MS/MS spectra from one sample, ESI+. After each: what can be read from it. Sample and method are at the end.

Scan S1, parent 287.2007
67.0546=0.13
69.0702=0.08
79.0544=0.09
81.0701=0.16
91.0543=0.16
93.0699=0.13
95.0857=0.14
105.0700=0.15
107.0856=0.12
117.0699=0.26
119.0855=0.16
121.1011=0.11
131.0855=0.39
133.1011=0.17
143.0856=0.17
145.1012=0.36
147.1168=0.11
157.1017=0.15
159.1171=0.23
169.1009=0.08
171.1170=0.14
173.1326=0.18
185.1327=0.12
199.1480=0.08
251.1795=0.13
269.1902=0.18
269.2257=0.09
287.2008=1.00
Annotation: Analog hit: FA 20:5;O | [M+H-H2O]+ | delta -14.0157 | -CH2. That gives C19H27O2+. The formula is firmer than the structure. tR 6.1 min.
Assigned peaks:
m/z 67.0546 C5H7+
m/z 69.0702 C5H9+
m/z 79.0544 C6H7+
m/z 81.0701 C6H9+
m/z 91.0543 C7H7+
m/z 93.0699 C7H9+
m/z 95.0857 C7H11+
m/z 105.0700 C8H9+
m/z 107.0856 C8H11+
m/z 117.0699 C9H9+
m/z 119.0855 C9H11+
m/z 131.0855 C10H11+
m/z 133.1011 C10H13+
m/z 143.0856 C11H11+
m/z 145.1012 C11H13+
m/z 147.1168 C11H15+
m/z 157.1017 C12H13+
m/z 159.1171 C12H15+
m/z 169.1009 C13H13+
m/z 171.1170 C13H15+
m/z 173.1326 C13H17+
m/z 185.1327 C14H17+
m/z 199.1480 C15H19+ (loss of C4H8O2)
m/z 251.1795 C19H23+ (loss of 2 H2O)
m/z 269.1902 C19H25O+ (loss of H2O)
m/z 287.2008 C19H27O2+ precursor

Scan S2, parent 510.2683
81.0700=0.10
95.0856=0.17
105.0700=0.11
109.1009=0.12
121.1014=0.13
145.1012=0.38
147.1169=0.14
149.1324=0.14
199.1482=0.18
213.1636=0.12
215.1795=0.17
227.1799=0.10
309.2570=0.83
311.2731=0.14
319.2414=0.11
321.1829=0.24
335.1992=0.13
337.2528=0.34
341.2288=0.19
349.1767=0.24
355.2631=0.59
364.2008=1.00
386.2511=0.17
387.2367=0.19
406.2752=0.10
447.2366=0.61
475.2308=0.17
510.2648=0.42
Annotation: Ion C28H34F2N5O2+; neutral C28H33F2N5O2, RDBE 14; structure open. tR 6.1 min.
Assigned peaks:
m/z 81.0700 C6H9+
m/z 95.0856 C7H11+
m/z 105.0700 C8H9+
m/z 109.1009 C8H13+
m/z 145.1012 C11H13+
m/z 147.1169 C11H15+
m/z 149.1324 C11H17+
m/z 199.1482 C15H19+
m/z 213.1636 C16H21+
m/z 215.1795 C16H23+
m/z 309.2570 C23H33+
m/z 319.2414 C24H31+
m/z 321.1829 C20H23N3O+•
m/z 335.1992 C21H25N3O+•
m/z 337.2528 C24H33O+
m/z 349.1767 C24H23F2+
m/z 355.2631 C22H33N3O+•
m/z 364.2008 C25H26F2+•
m/z 447.2366 C27H29F2N4+ (loss of CH5NO2)
m/z 475.2308 C28H29F2N4O+ (loss of H2O + NH3)
m/z 510.2648 C28H34F2N5O2+ precursor

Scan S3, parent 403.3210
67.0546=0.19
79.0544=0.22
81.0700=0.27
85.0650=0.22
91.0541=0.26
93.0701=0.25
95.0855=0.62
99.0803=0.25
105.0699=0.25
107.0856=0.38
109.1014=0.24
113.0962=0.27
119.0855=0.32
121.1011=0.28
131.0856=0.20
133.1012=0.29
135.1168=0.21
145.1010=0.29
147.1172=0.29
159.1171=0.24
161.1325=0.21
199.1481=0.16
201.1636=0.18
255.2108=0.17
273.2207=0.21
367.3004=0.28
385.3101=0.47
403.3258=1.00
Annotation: Unknown. tR 6.0 min.

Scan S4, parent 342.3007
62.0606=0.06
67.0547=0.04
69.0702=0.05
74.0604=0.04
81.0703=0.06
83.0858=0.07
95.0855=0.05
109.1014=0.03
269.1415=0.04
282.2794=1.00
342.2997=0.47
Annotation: C20H40NO3+; most likely C20H39NO3 as [M+H]+. No structure assigned. Estimated probability 0.82. tR 5.9 min.
Assigned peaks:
m/z 62.0606 C2H8NO+
m/z 69.0702 C5H9+
m/z 81.0703 C6H9+
m/z 83.0858 C6H11+
m/z 95.0855 C7H11+
m/z 282.2794 C18H36NO+ (loss of C2H4O2)
m/z 342.2997 C20H40NO3+ precursor

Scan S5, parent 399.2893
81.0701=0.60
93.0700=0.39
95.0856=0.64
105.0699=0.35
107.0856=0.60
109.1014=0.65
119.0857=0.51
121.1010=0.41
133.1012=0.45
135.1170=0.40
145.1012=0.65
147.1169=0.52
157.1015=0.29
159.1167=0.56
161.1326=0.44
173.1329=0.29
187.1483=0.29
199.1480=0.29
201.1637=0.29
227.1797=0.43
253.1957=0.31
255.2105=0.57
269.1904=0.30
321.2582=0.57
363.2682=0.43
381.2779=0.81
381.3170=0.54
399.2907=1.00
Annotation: Ion formula C26H39O3+; adduct and structure open. Estimated probability 0.96. tR 6.0 min.
Assigned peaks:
m/z 81.0701 C6H9+
m/z 93.0700 C7H9+
m/z 95.0856 C7H11+
m/z 105.0699 C8H9+
m/z 107.0856 C8H11+
m/z 109.1014 C8H13+
m/z 119.0857 C9H11+
m/z 133.1012 C10H13+
m/z 135.1170 C10H15+
m/z 145.1012 C11H13+
m/z 147.1169 C11H15+
m/z 157.1015 C12H13+
m/z 159.1167 C12H15+
m/z 161.1326 C12H17+
m/z 173.1329 C13H17+
m/z 187.1483 C14H19+
m/z 199.1480 C15H19+
m/z 201.1637 C15H21+
m/z 227.1797 C17H23+
m/z 253.1957 C19H25+
m/z 255.2105 C19H27+
m/z 269.1904 C19H25O+
m/z 321.2582 C24H33+ (loss of C2H6O3)
m/z 363.2682 C26H35O+ (loss of 2 H2O)
m/z 381.2779 C26H37O2+ (loss of H2O)
m/z 399.2907 C26H39O3+ precursor

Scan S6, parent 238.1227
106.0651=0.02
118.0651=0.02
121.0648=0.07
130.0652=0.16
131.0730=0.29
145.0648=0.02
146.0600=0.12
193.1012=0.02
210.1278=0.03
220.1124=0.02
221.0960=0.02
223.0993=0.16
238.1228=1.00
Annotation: Ion formula C16H16NO+; adduct and structure open. Estimated probability 1.00. tR 5.9 min.
Assigned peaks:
m/z 106.0651 C7H8N+
m/z 118.0651 C8H8N+
m/z 121.0648 C8H9O+
m/z 130.0652 C9H8N+
m/z 131.0730 C9H9N+•
m/z 145.0648 C10H9O+ (loss of C6H7N)
m/z 146.0600 C9H8NO+ (loss of C7H8)
m/z 193.1012 C15H13+ (loss of CH3NO)
m/z 210.1278 C15H16N+ (loss of CO)
m/z 220.1124 C16H14N+ (loss of H2O)
m/z 221.0960 C16H13O+ (loss of NH3)
m/z 223.0993 C15H13NO+•
m/z 238.1228 C16H16NO+ precursor

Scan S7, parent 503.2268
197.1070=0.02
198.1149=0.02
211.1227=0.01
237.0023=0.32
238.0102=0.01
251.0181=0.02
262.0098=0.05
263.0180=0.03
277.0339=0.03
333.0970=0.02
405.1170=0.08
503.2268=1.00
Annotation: Unknown. tR 5.9 min.

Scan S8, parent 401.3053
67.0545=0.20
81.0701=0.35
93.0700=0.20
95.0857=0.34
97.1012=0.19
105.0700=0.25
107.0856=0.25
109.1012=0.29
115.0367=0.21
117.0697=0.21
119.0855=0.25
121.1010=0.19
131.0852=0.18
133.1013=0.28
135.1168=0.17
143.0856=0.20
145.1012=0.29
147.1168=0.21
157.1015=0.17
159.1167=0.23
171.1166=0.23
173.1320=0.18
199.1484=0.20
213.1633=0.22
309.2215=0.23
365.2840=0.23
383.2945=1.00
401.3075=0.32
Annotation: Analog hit: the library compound | CCOC(=O)CCC(C)C1CCC2C3CCC4CC(O)CCC4(C)C3CC(O)C12C | [M+H-H2O]+ | delta -2.0157 | -H2. That gives C26H41O3+. The scaffold is a hypothesis. tR 6.1 min.
Assigned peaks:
m/z 67.0545 C5H7+
m/z 81.0701 C6H9+
m/z 93.0700 C7H9+
m/z 95.0857 C7H11+
m/z 105.0700 C8H9+
m/z 107.0856 C8H11+
m/z 109.1012 C8H13+
m/z 117.0697 C9H9+
m/z 119.0855 C9H11+
m/z 131.0852 C10H11+
m/z 133.1013 C10H13+
m/z 135.1168 C10H15+
m/z 143.0856 C11H11+
m/z 145.1012 C11H13+
m/z 147.1168 C11H15+
m/z 157.1015 C12H13+
m/z 159.1167 C12H15+
m/z 171.1166 C13H15+
m/z 173.1320 C13H17+
m/z 199.1484 C15H19+
m/z 213.1633 C16H21+
m/z 383.2945 C26H39O2+ (loss of H2O)
m/z 401.3075 C26H41O3+ precursor

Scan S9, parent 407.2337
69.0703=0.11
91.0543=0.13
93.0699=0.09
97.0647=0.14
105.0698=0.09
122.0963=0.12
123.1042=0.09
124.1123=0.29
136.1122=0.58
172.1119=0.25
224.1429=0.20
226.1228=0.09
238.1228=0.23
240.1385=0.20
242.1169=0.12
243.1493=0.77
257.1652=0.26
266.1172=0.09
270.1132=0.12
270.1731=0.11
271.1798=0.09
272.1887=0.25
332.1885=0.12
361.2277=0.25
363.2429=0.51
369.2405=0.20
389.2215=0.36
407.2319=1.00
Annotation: Best ion formula, uncertain: C25H31N2O3+. Estimated probability 0.56. tR 5.9 min.
Assigned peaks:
m/z 69.0703 C5H9+
m/z 91.0543 C7H7+
m/z 93.0699 C7H9+
m/z 97.0647 C6H9O+
m/z 105.0698 C8H9+
m/z 122.0963 C8H12N+
m/z 124.1123 C8H14N+
m/z 136.1122 C9H14N+
m/z 172.1119 C12H14N+
m/z 224.1429 C16H18N+
m/z 226.1228 C15H16NO+
m/z 238.1228 C16H16NO+
m/z 240.1385 C16H18NO+
m/z 242.1169 C15H16NO2+
m/z 243.1493 C15H19N2O+
m/z 257.1652 C16H21N2O+
m/z 266.1172 C17H16NO2+
m/z 270.1132 C16H16NO3+
m/z 270.1731 C17H22N2O+•
m/z 271.1798 C17H23N2O+
m/z 272.1887 C17H24N2O+•
m/z 332.1885 C22H24N2O+•
m/z 361.2277 C24H29N2O+ (loss of CH2O2)
m/z 363.2429 C24H31N2O+ (loss of CO2)
m/z 389.2215 C25H29N2O2+ (loss of H2O)
m/z 407.2319 C25H31N2O3+ precursor
Chance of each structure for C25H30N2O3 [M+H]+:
C=CCN1C(=O)N(CC=C)C(Cc2ccccc2)C(O)C(O)C1Cc1ccccc1: 0.39
something else: 0.61

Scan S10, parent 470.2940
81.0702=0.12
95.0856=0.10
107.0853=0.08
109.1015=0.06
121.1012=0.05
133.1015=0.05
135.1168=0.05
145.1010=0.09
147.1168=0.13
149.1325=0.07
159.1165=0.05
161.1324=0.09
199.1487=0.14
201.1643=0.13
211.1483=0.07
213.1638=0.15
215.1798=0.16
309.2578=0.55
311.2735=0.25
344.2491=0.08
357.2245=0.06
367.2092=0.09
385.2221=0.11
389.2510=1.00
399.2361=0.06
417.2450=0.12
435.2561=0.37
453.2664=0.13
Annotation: Best ion formula, uncertain: C25H44NO5S+. Estimated probability 0.73. tR 5.9 min.
Assigned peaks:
m/z 81.0702 C6H9+
m/z 95.0856 C7H11+
m/z 107.0853 C8H11+
m/z 109.1015 C8H13+
m/z 133.1015 C10H13+
m/z 135.1168 C10H15+
m/z 145.1010 C11H13+
m/z 147.1168 C11H15+
m/z 149.1325 C11H17+
m/z 159.1165 C12H15+
m/z 161.1324 C12H17+
m/z 199.1487 C15H19+
m/z 201.1643 C15H21+
m/z 211.1483 C16H19+
m/z 213.1638 C16H21+
m/z 215.1798 C16H23+
m/z 309.2578 C23H33+
m/z 311.2735 C23H35+
m/z 357.2245 C23H33OS+
m/z 367.2092 C24H31OS+
m/z 389.2510 C24H37O2S+ (loss of CH7NO3)
m/z 399.2361 C25H35O2S+ (loss of H9NO3)
m/z 417.2450 C25H37O3S+ (loss of 2 H2O + NH3)
m/z 435.2561 C25H39O4S+ (loss of H2O + NH3)
m/z 453.2664 C25H41O5S+ (loss of NH3)

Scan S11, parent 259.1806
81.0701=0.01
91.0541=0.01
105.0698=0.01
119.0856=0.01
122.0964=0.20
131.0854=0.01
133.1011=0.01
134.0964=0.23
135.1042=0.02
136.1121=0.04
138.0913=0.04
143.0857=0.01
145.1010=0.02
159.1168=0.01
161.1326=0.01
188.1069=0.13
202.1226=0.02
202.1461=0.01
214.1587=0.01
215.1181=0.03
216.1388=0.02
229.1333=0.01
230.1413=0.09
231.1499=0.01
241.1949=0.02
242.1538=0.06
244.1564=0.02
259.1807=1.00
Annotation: Ion formula C16H23N2O+; adduct and structure open. Estimated probability 0.95. tR 5.9 min.
Assigned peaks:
m/z 81.0701 C6H9+
m/z 91.0541 C7H7+
m/z 105.0698 C8H9+
m/z 119.0856 C9H11+
m/z 122.0964 C8H12N+
m/z 131.0854 C10H11+
m/z 133.1011 C10H13+
m/z 134.0964 C9H12N+
m/z 136.1121 C9H14N+
m/z 138.0913 C8H12NO+
m/z 143.0857 C11H11+
m/z 145.1010 C11H13+
m/z 159.1168 C12H15+
m/z 161.1326 C12H17+ (loss of C4H6N2O)
m/z 188.1069 C12H14NO+ (loss of C4H9N)
m/z 202.1226 C13H16NO+ (loss of C3H7N)
m/z 214.1587 C15H20N+ (loss of CH3NO)
m/z 215.1181 C13H15N2O+ (loss of C3H8)
m/z 216.1388 C14H18NO+ (loss of C2H5N)
m/z 229.1333 C14H17N2O+ (loss of C2H6)
m/z 230.1413 C14H18N2O+•
m/z 231.1499 C14H19N2O+ (loss of C2H4)
m/z 242.1538 C16H20NO+ (loss of NH3)
m/z 259.1807 C16H23N2O+ precursor
Chance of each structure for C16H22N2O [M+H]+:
CCC1=C(C)C(=O)NC1=Cc1[nH]c(C)c(CC)c1C: 0.11
something else: 0.89

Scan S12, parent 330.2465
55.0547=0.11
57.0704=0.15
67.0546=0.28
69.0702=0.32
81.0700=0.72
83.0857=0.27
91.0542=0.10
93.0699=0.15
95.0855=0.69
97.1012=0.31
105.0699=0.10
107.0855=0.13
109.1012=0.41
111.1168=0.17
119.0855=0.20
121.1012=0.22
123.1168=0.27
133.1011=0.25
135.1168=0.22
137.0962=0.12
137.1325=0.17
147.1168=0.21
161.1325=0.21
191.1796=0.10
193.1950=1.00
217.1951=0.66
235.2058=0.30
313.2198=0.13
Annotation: Formula C18H35NO2S ([M+H]+), rings plus double bonds: 2. No structure assigned. tR 5.8 min.
Assigned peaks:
m/z 55.0547 C4H7+
m/z 57.0704 C4H9+
m/z 67.0546 C5H7+
m/z 69.0702 C5H9+
m/z 81.0700 C6H9+
m/z 83.0857 C6H11+
m/z 91.0542 C7H7+
m/z 93.0699 C7H9+
m/z 95.0855 C7H11+
m/z 97.1012 C7H13+
m/z 105.0699 C8H9+
m/z 107.0855 C8H11+
m/z 109.1012 C8H13+
m/z 111.1168 C8H15+
m/z 119.0855 C9H11+
m/z 123.1168 C9H15+
m/z 133.1011 C10H13+
m/z 135.1168 C10H15+
m/z 137.0962 C9H13O+
m/z 137.1325 C10H17+
m/z 147.1168 C11H15+
m/z 161.1325 C12H17+
m/z 191.1796 C14H23+
m/z 193.1950 C14H25+
m/z 217.1951 C16H25+
m/z 235.2058 C16H27O+ (loss of C2H9NOS)
m/z 313.2198 C18H33O2S+ (loss of NH3)

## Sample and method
Source given for the study: environmental samples
MS platform: Q Exactive
Sample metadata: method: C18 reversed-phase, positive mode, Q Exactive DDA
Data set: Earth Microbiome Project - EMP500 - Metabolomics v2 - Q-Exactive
